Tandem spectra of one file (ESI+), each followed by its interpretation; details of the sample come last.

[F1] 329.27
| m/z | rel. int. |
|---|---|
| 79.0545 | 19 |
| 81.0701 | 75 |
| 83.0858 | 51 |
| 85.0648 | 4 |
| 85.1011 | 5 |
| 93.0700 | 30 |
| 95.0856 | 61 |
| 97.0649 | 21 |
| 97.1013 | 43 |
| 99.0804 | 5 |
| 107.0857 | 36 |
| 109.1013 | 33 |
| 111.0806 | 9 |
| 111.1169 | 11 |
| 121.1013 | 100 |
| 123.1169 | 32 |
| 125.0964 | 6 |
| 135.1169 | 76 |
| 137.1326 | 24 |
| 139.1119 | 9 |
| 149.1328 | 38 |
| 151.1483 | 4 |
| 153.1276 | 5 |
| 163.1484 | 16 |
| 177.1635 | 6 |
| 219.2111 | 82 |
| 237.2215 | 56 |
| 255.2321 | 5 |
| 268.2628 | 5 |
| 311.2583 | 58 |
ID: Lipid MG 16:1 (C19H36O4, [M+H]+), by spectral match. RT = 10.2 min.
Peak assignments: 81.0701: C6H9+; 83.0858: C6H11+; 85.0648: C5H9O+; 85.1011: C6H13+; 93.0700: C7H9+; 95.0856: C7H11+; 97.0649: C6H9O+; 97.1013: C7H13+; 107.0857: C8H11+; 109.1013: C8H13+; 111.0806: C7H11O+; 111.1169: C8H15+; 121.1013: C9H13+; 123.1169: C9H15+; 125.0964: C8H13O+; 135.1169: C10H15+ (C9H22O4 lost); 137.1326: C10H17+ (C9H20O4 lost); 139.1119: C9H15O+ (C10H22O3 lost); 149.1328: C11H17+ (C8H20O4 lost); 163.1484: C12H19+ (C7H18O4 lost); 177.1635: C13H21+ (C6H16O4 lost); 219.2111: C16H27+ (C3H10O4 lost); 237.2215: C16H29O+ (C3H8O3 lost); 311.2583: C19H35O3+ (H2O lost)

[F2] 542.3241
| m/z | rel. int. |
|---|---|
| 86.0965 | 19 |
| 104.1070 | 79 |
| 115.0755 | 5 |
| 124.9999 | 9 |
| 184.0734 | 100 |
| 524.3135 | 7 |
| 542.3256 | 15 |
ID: lysophosphatidylcholine; LPC 20:5; C28H48NO7P; [M+H]+. RT = 9.8 min.
Peak assignments: 86.0965: C5H12N+; 104.1070: C5H14NO+; 115.0755: C6H11O2+; 124.9999: C2H6O4P+; 184.0734: C5H15NO4P+; 524.3135: C28H47NO6P+ (H2O lost); 542.3256: C28H49NO7P+ (precursor)

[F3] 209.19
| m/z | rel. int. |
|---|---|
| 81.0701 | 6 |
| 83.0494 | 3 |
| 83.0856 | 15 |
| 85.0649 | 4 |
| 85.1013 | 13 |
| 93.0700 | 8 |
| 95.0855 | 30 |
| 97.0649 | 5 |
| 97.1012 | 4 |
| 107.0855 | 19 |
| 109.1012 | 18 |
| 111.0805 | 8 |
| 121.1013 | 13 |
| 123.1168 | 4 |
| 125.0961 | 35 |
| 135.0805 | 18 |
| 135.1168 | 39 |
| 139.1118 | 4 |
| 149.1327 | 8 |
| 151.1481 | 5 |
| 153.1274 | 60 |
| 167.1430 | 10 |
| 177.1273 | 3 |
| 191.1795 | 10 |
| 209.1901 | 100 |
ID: Level 2: 2,4,7,9-Tetramethyl-5-decyne-4,7-diol | C14H26O2 | [M+H-H2O]+ | CC(C)CC(C)(O)C#CC(C)(O)CC(C)C A positional isomer or stereoisomer could give the same spectrum. RT = 9.4 min.
Peak assignments: 83.0856: C6H11+ (C8H14O lost); 85.1013: C6H13+ (C8H12O lost); 95.0855: C7H11+ (C7H14O lost); 107.0855: C8H11+ (C6H14O lost); 109.1012: C8H13+ (C6H12O lost); 111.0805: C7H11O+ (C7H14 lost); 121.1013: C9H13+ (C5H12O lost); 125.0961: C8H13O+ from *C#CC(C)(O)CC(C)C; 135.1168: C10H15+ (C4H10O lost); 139.1118: C9H15O+ (C5H10 lost); 153.1274: C10H17O+ (C4H8 lost); 167.1430: C11H19O+ (C3H6 lost); 191.1795: C14H23+ (H2O lost); 209.1901: C14H25O+ (precursor)

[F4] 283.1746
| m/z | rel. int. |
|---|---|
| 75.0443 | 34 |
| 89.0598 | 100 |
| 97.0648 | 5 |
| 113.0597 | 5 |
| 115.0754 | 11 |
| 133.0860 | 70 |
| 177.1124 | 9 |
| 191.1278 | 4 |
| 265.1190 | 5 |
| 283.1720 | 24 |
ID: [M+H]+ of C12H26O7. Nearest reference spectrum Hexaethylene glycol, OCCOCCOCCOCCOCCOCCO; the fit is partial, so an isomer is as likely. RT = 2.9 min.
Peak assignments: 89.0598: C4H9O2+ (C8H18O5 lost); 133.0860: C6H13O3+ (C6H14O4 lost); 177.1124: C8H17O4+ (C4H10O3 lost); 283.1720: C12H27O7+ (precursor)

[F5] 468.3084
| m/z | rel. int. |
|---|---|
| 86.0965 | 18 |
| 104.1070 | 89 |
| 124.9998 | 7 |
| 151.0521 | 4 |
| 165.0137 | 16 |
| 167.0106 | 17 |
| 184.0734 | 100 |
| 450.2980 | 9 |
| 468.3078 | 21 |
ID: [M+H]+ of LPC 14:0, C22H46NO7P (rule-based lipid annotation). RT = 9.7 min.
Peak assignments: 86.0965: C5H12N+; 104.1070: C5H14NO+; 124.9998: C2H6O4P+; 151.0521: C5H12O3P+; 167.0106: C4H8O5P+; 184.0734: C5H15NO4P+; 450.2980: C22H45NO6P+ (H2O lost); 468.3078: C22H47NO7P+ (precursor)

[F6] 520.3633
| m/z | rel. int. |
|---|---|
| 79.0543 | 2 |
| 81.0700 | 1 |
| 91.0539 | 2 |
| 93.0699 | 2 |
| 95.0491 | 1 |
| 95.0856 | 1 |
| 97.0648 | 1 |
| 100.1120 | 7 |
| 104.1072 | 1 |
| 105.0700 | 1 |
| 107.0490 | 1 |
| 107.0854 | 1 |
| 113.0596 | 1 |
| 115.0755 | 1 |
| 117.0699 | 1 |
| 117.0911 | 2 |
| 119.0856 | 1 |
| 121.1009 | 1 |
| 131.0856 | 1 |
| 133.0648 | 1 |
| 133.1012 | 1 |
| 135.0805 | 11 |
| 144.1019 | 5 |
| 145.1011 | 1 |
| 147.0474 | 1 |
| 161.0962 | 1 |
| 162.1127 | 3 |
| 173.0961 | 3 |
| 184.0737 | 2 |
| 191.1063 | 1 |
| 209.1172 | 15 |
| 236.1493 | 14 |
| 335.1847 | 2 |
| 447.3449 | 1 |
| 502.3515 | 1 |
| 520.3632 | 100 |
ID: LDGTS 20:5, C30H49NO6, [M+H]+; lyso-DGTS or lyso-DGTA betaine lipid by its class-specific fragments. The chain is known only by its carbons and double bonds. RT = 9.8 min.
Peak assignments: 79.0543: C6H7+; 81.0700: C6H9+; 91.0539: C7H7+; 93.0699: C7H9+; 95.0491: C6H7O+; 95.0856: C7H11+; 97.0648: C6H9O+; 100.1120: C6H14N+; 105.0700: C8H9+; 107.0490: C7H7O+; 107.0854: C8H11+; 113.0596: C6H9O2+; 115.0755: C6H11O2+; 117.0699: C9H9+; 117.0911: C6H13O2+; 119.0856: C9H11+; 121.1009: C9H13+; 131.0856: C10H11+; 133.0648: C9H9O+; 133.1012: C10H13+; 135.0805: C9H11O+; 144.1019: C7H14NO2+; 145.1011: C11H13+; 161.0962: C11H13O+; 162.1127: C7H16NO3+; 173.0961: C12H13O+; 191.1063: C12H15O2+; 209.1172: C12H17O3+; 236.1493: C10H22NO5+; 335.1847: C19H27O5+ (C11H23NO lost); 502.3515: C30H48NO5+ (H2O lost); 520.3632: C30H50NO6+ (precursor)

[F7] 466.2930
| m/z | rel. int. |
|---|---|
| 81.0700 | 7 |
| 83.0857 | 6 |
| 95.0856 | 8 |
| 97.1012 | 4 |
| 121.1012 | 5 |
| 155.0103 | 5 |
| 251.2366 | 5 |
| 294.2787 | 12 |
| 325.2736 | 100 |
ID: Lipid: LPE 17:1 (C22H44NO7P, [M+H]+). RT = 10.1 min.
Peak assignments: 81.0700: C6H9+; 83.0857: C6H11+; 95.0856: C7H11+; 97.1012: C7H13+; 121.1012: C9H13+; 155.0103: C3H8O5P+; 251.2366: C17H31O+; 294.2787: C19H36NO+ (C3H9O6P lost); 325.2736: C20H37O3+ (C2H8NO4P lost)

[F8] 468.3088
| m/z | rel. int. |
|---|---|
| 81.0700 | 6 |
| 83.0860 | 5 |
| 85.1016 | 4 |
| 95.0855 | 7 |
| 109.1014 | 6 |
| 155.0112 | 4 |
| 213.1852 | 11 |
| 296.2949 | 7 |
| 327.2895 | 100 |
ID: LPE 17:0, C22H46NO7P, [M+H]+; lysophosphatidylethanolamine by its class-specific fragments. Branching and the place of the chain on the backbone are not determined. RT = 10.3 min.
Peak assignments: 81.0700: C6H9+; 83.0860: C6H11+; 85.1016: C6H13+; 95.0855: C7H11+; 109.1014: C8H13+; 155.0112: C3H8O5P+; 213.1852: C13H25O2+; 296.2949: C19H38NO+ (C3H9O6P lost); 327.2895: C20H39O3+ (C2H8NO4P lost)

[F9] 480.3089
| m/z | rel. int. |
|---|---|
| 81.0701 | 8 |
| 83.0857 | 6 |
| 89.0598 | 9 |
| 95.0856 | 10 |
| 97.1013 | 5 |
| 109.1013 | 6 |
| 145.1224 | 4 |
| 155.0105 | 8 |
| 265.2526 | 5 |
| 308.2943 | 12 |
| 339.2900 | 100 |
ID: [M+H]+ of LPE 18:1, C23H46NO7P (rule-based lipid annotation). Double-bond position and branching are not determined. RT = 10.3 min.
Peak assignments: 81.0701: C6H9+; 83.0857: C6H11+; 89.0598: C4H9O2+; 95.0856: C7H11+; 97.1013: C7H13+; 109.1013: C8H13+; 145.1224: C8H17O2+; 155.0105: C3H8O5P+; 265.2526: C18H33O+; 308.2943: C20H38NO+ (C3H9O6P lost); 339.2900: C21H39O3+ (C2H8NO4P lost)

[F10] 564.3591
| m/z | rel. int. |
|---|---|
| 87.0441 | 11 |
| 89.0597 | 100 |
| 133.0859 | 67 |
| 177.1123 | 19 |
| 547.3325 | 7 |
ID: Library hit: dodecaethylene glycol; C24H50O13; [M+NH4]+; OCCOCCOCCOCCOCCOCCOCCOCCOCCOCCOCCOCCO. No standard was run, so an isomer is possible. RT = 4.5 min.
Peak assignments: 87.0441: C4H7O2+; 89.0597: C4H9O2+ from *CCOCCO; 133.0859: C6H13O3+ from *CCOCCOCCO; 177.1123: C8H17O4+ from *CCOCCOCCOCCO; 547.3325: C24H51O13+ (NH3 lost)

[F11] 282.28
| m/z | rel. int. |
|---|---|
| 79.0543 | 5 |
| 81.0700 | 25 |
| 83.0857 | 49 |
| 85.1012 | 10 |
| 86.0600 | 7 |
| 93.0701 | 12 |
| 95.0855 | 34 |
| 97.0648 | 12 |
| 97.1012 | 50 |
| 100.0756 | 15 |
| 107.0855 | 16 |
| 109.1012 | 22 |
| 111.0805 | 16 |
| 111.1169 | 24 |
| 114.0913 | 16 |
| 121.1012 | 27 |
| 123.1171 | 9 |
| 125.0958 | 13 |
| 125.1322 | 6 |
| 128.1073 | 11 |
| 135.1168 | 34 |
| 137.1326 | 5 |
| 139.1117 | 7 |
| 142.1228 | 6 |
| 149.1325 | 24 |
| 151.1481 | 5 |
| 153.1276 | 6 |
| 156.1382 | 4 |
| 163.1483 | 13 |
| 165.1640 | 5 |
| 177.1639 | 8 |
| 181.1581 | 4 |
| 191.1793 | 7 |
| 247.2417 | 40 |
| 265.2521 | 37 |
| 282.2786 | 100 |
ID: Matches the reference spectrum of FA 18:1 amide: C18H35NO, ion [M+H]+. Double-bond position and branching are not determined. RT = 11.2 min.
Peak assignments: 81.0700: C6H9+; 83.0857: C6H11+ (C12H25NO lost); 85.1012: C6H13+ (C12H23NO lost); 86.0600: C4H8NO+ (C14H28 lost); 93.0701: C7H9+ (C11H27NO lost); 95.0855: C7H11+ (C11H25NO lost); 97.0648: C6H9O+ (C12H27N lost); 97.1012: C7H13+ (C11H23NO lost); 100.0756: C5H10NO+ (C13H26 lost); 107.0855: C8H11+ (C10H25NO lost); 109.1012: C8H13+ (C10H23NO lost); 111.0805: C7H11O+ (C11H25N lost); 111.1169: C8H15+ (C10H21NO lost); 114.0913: C6H12NO+ (C12H24 lost); 121.1012: C9H13+ (C9H23NO lost); 123.1171: C9H15+ (C9H21NO lost); 125.0958: C8H13O+ (C10H23N lost); 125.1322: C9H17+ (C9H19NO lost); 128.1073: C7H14NO+ (C11H22 lost); 135.1168: C10H15+ (C8H21NO lost); 137.1326: C10H17+ (C8H19NO lost); 139.1117: C9H15O+ (C9H21N lost); 142.1228: C8H16NO+ (C10H20 lost); 149.1325: C11H17+ (C7H19NO lost); 151.1481: C11H19+ (C7H17NO lost); 153.1276: C10H17O+ (C8H19N lost); 156.1382: C9H18NO+ (C9H18 lost); 165.1640: C12H21+ (C6H15NO lost); 181.1581: C12H21O+ (C6H15N lost); 247.2417: C18H31+ (H2O + NH3 lost); 265.2521: C18H33O+ (NH3 lost); 282.2786: C18H36NO+ (precursor)

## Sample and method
Source given for the study: environmental samples
MS platform: Q Exactive
Preparation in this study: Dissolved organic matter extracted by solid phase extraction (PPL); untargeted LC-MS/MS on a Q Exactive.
Run details: material: coral reef dissolved organic matter (PPL extract); setting: coral reef incubation experiment; extract: solid phase extraction PPL
Title: Coral reef DOM - REACTOME Hawaii 2017
